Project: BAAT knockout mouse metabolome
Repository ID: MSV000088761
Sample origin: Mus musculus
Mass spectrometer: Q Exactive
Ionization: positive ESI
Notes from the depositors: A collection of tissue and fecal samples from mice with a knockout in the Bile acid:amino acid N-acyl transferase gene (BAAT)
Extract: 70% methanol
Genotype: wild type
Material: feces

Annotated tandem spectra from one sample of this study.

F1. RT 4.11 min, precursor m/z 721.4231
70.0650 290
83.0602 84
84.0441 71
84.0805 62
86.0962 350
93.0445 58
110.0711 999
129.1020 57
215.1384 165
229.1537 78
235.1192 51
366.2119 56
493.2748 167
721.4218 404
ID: C34H57N8O9+; most likely C34H56N8O9 as [M+H]+. No structure assigned.

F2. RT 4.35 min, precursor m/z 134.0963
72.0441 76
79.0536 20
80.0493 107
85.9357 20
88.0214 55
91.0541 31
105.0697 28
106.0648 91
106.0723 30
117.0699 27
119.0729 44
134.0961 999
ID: Assigned ions: 117.0699 C9H9+, 106.0648 C7H8N+, 105.0697 C8H9+, 91.0541 C7H7+, 80.0493 C5H6N+, 79.0536 C6H7+. Composition C9H12N+; not identified further. Possibly formed in the source.

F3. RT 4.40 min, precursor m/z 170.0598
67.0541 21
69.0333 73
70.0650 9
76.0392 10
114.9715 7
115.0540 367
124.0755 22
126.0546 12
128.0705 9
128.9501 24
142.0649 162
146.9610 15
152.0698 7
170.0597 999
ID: Composition C11H8NO+; not identified further.
Possible structures (probability): 2H-indeno[1,2-c]pyrrol-4-one, O=C1c2ccccc2-c2c[nH]cc21 as [M+H]+ (6%); Indoleacrylic acid, O=C(O)C=Cc1c[nH]c2ccccc12 as [M+H-H2O]+ (5%); none of these (89%)

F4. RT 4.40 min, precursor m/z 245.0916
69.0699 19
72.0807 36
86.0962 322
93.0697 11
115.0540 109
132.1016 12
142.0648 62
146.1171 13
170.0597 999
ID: Composition C13H13N2O3+; not identified further.

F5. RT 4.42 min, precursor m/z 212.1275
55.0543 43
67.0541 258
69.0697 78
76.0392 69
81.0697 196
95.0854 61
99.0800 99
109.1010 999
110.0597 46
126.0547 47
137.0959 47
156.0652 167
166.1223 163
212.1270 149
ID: Assigned ions: 156.0652 C7H10NO3+, 109.1010 C8H13+, 81.0697 C6H9+, 67.0541 C5H7+. Level 3: related to FA 9:2, with +C2H3NO (+57.0215 Da). (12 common, 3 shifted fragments) So [M+H]+ of C11H17NO3. Suggests a glycine residue added. The scaffold is a hypothesis.
